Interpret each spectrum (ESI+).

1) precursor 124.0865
strong (>30%): 124.087 [C6H10N3+ (precursor)] 42.034 [C2H4N+ loss of C4H6N2]
medium (5-30%): 83.061 [C4H7N2+ loss of C2H3N] 106.067 107.064
ID: Composition C6H10N3+; not identified further. Estimated probability 1.00. Retention time: 6070 s.

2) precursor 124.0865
strong (>30%): 124.088 [C6H10N3+ (precursor)] 42.034 [C2H4N+ loss of C4H6N2] 83.060 [C4H7N2+ loss of C2H3N] 78.034 [C5H4N+ loss of CH6N2]
medium (5-30%): 122.057
weak (<5%): 78.072 83.101
ID: Composition C6H10N3+; not identified further. Estimated probability 1.00. Retention time: 6102 s.

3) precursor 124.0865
strong (>30%): 124.086 [C6H10N3+ (precursor)] 83.060 [C4H7N2+ loss of C2H3N] 66.034 [C4H4N+ loss of C2H6N2] 42.035
medium (5-30%): 68.050 [C4H6N+ loss of C2H4N2] 107.060 [C6H7N2+ loss of NH3] 84.045
weak (<5%): 83.089 119.854
ID: Composition C6H10N3+; not identified further. Estimated probability 1.00. Retention time: 6109 s.

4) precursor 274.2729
strong (>30%): 274.273 [C16H36NO2+ (precursor)] 88.076 [C4H10NO+]
medium (5-30%): 106.072 256.266 44.050 [C2H6N+] 102.092 43.054 [C3H7+] 70.064
weak (<5%): 203.103
ID: Composition C16H36NO2+; not identified further. Estimated probability 1.00. Retention time: 6119 s.
Structure candidates, most likely first: Palmitic acid, CCCCCCCCCCCCCCCC(=O)O as [M+NH4]+ (30%) | Lauryldiethanolamine, CCCCCCCCCCCCN(CCO)CCO as [M+H]+ (17%) | none of these (53%)

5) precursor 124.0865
strong (>30%): 42.034 [C2H4N+ loss of C4H6N2] 124.086 [C6H10N3+ (precursor)] 83.061 [C4H7N2+ loss of C2H3N] 107.058
medium (5-30%): 43.020
weak (<5%): 83.088
ID: Composition C6H10N3+; not identified further. Estimated probability 1.00. Retention time: 6143 s.

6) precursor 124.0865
strong (>30%): 124.085 [C6H10N3+ (precursor)] 83.061 [C4H7N2+ loss of C2H3N] 42.034 [C2H4N+ loss of C4H6N2]
medium (5-30%): 107.060 [C6H7N2+ loss of NH3] 97.043 77.040 42.047
ID: Composition C6H10N3+; not identified further. Estimated probability 1.00. Retention time: 6180 s.

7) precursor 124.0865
strong (>30%): 124.085 [C6H10N3+ (precursor)] 83.060 [C4H7N2+ loss of C2H3N] 42.034 [C2H4N+ loss of C4H6N2]
medium (5-30%): 41.039 [C3H5+ loss of C3H5N3] 66.034 [C4H4N+ loss of C2H6N2]
ID: Composition C6H10N3+; not identified further. Estimated probability 1.00. Retention time: 6218 s.

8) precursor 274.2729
strong (>30%): 274.272 [C16H36NO2+ (precursor)]
medium (5-30%): 106.086 44.050 256.264 [C16H34NO+ loss of H2O] 102.091 55.054 [C4H7+] 257.265 70.066
weak (<5%): 43.055 [C3H7+] 231.250 92.057 106.135
ID: Composition C16H36NO2+; not identified further. Likely class: Fatty Acyls. Estimated probability 1.00. Retention time: 6249 s.

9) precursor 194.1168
strong (>30%): 135.043 [C8H7O2+ loss of C3H9N] 194.118 [C11H16NO2+ (precursor)]
medium (5-30%): 120.080 [C8H10N+ loss of C3H6O2] 109.076 134.895 136.109
weak (<5%): 58.065 [C3H8N+] 82.074
ID: Ion C11H16NO2+, likely [M+H]+ of C11H15NO2; structure open. Estimated probability 0.95. Retention time: 6271 s.
Structure candidates for C11H15NO2 [M+H]+, most likely first: 1,3-Benzodioxolylbutanamine, CCC(N)Cc1ccc2c(c1)OCO2 (14%) | none of these (86%)

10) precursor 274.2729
strong (>30%): 274.275 [C16H36NO2+ (precursor)]
medium (5-30%): 88.075 [C4H10NO+] 106.085 [C4H12NO2+] 42.034 [C2H4N+] 186.908
weak (<5%): 132.096 44.050 [C2H6N+] 103.111 [C6H15O+] 106.124 42.057
ID: Composition C16H36NO2+; not identified further. Estimated probability 0.99. Retention time: 6280 s.
Structure candidates, most likely first: Palmitic acid, CCCCCCCCCCCCCCCC(=O)O as [M+NH4]+ (30%) | Lauryldiethanolamine, CCCCCCCCCCCCN(CCO)CCO as [M+H]+ (13%) | none of these (57%)

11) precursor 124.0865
strong (>30%): 42.034 [C2H4N+ loss of C4H6N2] 124.087 [C6H10N3+ (precursor)] 83.061 [C4H7N2+ loss of C2H3N]
medium (5-30%): 82.066 [C5H8N+ loss of CH2N2] 109.075
weak (<5%): 96.091
ID: Composition C6H10N3+; not identified further. Estimated probability 0.98. Retention time: 6302 s.

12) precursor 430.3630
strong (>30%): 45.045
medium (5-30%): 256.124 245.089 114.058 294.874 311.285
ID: Not annotated. Retention time: 6376 s.

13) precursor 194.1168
strong (>30%): 135.045 [C8H7O2+ loss of C3H9N] 107.048 [C7H7O+ loss of C4H9NO]
medium (5-30%): 194.114 118.072 164.829 58.065 [C3H8N+]
weak (<5%): 148.108
ID: Composition C11H16NO2+; not identified further. Estimated probability 1.00. Retention time: 6387 s.

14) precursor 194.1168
strong (>30%): 107.048 [C7H7O+ loss of C4H9NO] 135.043 [C8H7O2+ loss of C3H9N] 194.115 58.066 [C3H8N+] 43.018 [C2H3O+]
medium (5-30%): 113.962 109.100
ID: Composition C11H16NO2+; not identified further. Estimated probability 1.00. Retention time: 6431 s.

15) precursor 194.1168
strong (>30%): 135.043 [C8H7O2+ loss of C3H9N] 194.116 [C11H16NO2+ (precursor)]
medium (5-30%): 72.043 58.064 64.978 77.037
ID: Composition C11H16NO2+; not identified further. Estimated probability 0.99. Retention time: 6447 s.

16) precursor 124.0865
strong (>30%): 83.060 [C4H7N2+ loss of C2H3N] 124.088 [C6H10N3+ (precursor)] 42.035 66.035 [C4H4N+ loss of C2H6N2]
medium (5-30%): 68.050 [C4H6N+ loss of C2H4N2]
ID: Composition C6H10N3+; not identified further. Estimated probability 1.00. Retention time: 6481 s.

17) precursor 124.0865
strong (>30%): 124.087 [C6H10N3+ (precursor)] 83.060 [C4H7N2+ loss of C2H3N] 42.033 [C2H4N+ loss of C4H6N2]
weak (<5%): 108.056 [C5H6N3+ loss of CH4] 106.024 107.054
ID: Composition C6H10N3+; not identified further. Estimated probability 1.00. Retention time: 6623 s.

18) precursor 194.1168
strong (>30%): 135.043 [C8H7O2+ loss of C3H9N] 107.048 [C7H7O+ loss of C4H9NO]
medium (5-30%): 77.038 [C6H5+] 68.049 [C4H6N+] 58.064 148.110
ID: Composition C11H16NO2+; not identified further. Estimated probability 1.00. Retention time: 6731 s.

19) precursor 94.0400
strong (>30%): 67.030 [C3H3N2+ loss of HCN]
medium (5-30%): 94.040 [C4H4N3+ (precursor)] 40.019 52.018 [C3H2N+ loss of CH2N2] 77.013 [C4HN2+ loss of NH3]
ID: Ion C4H4N3+, likely [M+H]+ of C4H3N3; structure open. Estimated probability 0.98. Retention time: 6744 s.
Structure candidates for C4H3N3 [M+H]+, most likely first: 2-(aminomethylidene)propanedinitrile, N#CC(C#N)=CN (42%) | 2-cyanoethanimidoyl cyanide, N#CCC(=N)C#N (9%) | 2-(cyanomethylideneamino)acetonitrile, N#CC=NCC#N (9%) | none of these (40%)

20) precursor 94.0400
strong (>30%): 67.030 [C3H3N2+ loss of HCN] 94.039 [C4H4N3+ (precursor)]
medium (5-30%): 52.019 [C3H2N+ loss of CH2N2] 40.018 [C2H2N+ loss of C2H2N2]
ID: Ion C4H4N3+, likely [M+H]+ of C4H3N3; structure open. Estimated probability 0.99. Retention time: 6745 s.

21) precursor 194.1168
strong (>30%): 135.043 [C8H7O2+ loss of C3H9N] 194.116 [C11H16NO2+ (precursor)]
medium (5-30%): 55.018 [C3H3O+] 107.048
weak (<5%): 58.063 60.081 [C3H10N+]
ID: Composition C11H16NO2+; not identified further. Estimated probability 1.00. Retention time: 6829 s.

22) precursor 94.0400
strong (>30%): 67.029 [C3H3N2+ loss of HCN] 94.040 [C4H4N3+ (precursor)] 40.018 [C2H2N+ loss of C2H2N2]
medium (5-30%): 52.019 [C3H2N+ loss of CH2N2]
ID: Ion C4H4N3+, likely [M+H]+ of C4H3N3; structure open. Estimated probability 0.99. Retention time: 6837 s.

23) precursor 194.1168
strong (>30%): 135.044 [C8H7O2+ loss of C3H9N]
medium (5-30%): 194.116 [C11H16NO2+ (precursor)] 72.081 [C4H10N+] 58.065 [C3H8N+] 175.916 149.105 79.053
ID: Ion C11H16NO2+, likely [M+H]+ of C11H15NO2; structure open. Estimated probability 0.94. Retention time: 6996 s.

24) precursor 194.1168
strong (>30%): 135.043 [C8H7O2+ loss of C3H9N] 58.065 [C3H8N+] 107.049 [C7H7O+ loss of C4H9NO] 194.120
medium (5-30%): 62.929
ID: Ion C11H16NO2+, likely [M+H]+ of C11H15NO2; structure open. Estimated probability 0.98. Retention time: 7141 s.
Structure candidates for C11H15NO2 [M+H]+, most likely first: Butyl 4-aminobenzoate, CCCCOC(=O)c1ccc(N)cc1 (36%) | pentyl pyridine-4-carboxylate, CCCCCOC(=O)c1ccncc1 (9%) | none of these (55%)

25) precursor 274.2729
strong (>30%): 274.274 [C16H36NO2+ (precursor)] 88.076 [C4H10NO+]
medium (5-30%): 149.137 43.055 [C3H7+] 126.073 226.254 102.089 70.066
weak (<5%): 254.748 88.107
ID: Composition C16H36NO2+; not identified further. Estimated probability 1.00. Retention time: 7153 s.
Structure candidates, most likely first: Palmitic acid, CCCCCCCCCCCCCCCC(=O)O as [M+NH4]+ (30%) | Lauryldiethanolamine, CCCCCCCCCCCCN(CCO)CCO as [M+H]+ (23%) | none of these (47%)

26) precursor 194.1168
strong (>30%): 135.043 [C8H7O2+ loss of C3H9N] 107.049 [C7H7O+ loss of C4H9NO] 176.065
medium (5-30%): 81.068 58.064 [C3H8N+]
ID: Composition C11H16NO2+; not identified further. Estimated probability 1.00. Retention time: 7519 s.

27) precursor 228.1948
strong (>30%): 95.085 [C7H11+] 81.070 [C6H9+] 109.101 [C8H13+] 67.055 [C5H7+] 69.071 [C5H9+] 97.102 [C7H13+] 83.085 [C6H11+] 55.055 [C4H7+]
medium (5-30%): 79.054 [C6H7+] 137.098 111.078 43.018 [C2H3O+] 175.145 97.063 123.115 99.081 [C6H11O+] 57.033 [C3H5O+] 82.072
ID: Composition C13H26NO2+; not identified further. Estimated probability 1.00. Retention time: 7623 s.

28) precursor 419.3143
strong (>30%): 71.086 [C5H11+] 149.023 [C8H5O3+] 85.101 [C6H13+] 57.070 [C4H9+]
medium (5-30%): 43.055 [C3H7+]
ID: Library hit: Bis(3,5,5-trimethylhexyl) phthalate; C26H42O4; [M+H]+; CC(CCOC(=O)c1ccccc1C(=O)OCCC(C)CC(C)(C)C)CC(C)(C)C. Isomers are not excluded. Retention time: 7626 s.

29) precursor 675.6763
strong (>30%): 338.340 [C22H44NO+]
medium (5-30%): 339.344 321.314 [C22H41O+]
weak (<5%): 303.305
ID: Composition C44H87N2O2+; not identified further. Likely class: Fatty Acyls. Estimated probability 0.98. Retention time: 7627 s.

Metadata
Species: Homo sapiens
Acquired on: 6545 Q-TOF LC/MS
Title: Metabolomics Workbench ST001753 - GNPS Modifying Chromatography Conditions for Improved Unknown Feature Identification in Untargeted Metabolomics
Keywords: GNPS
Accession: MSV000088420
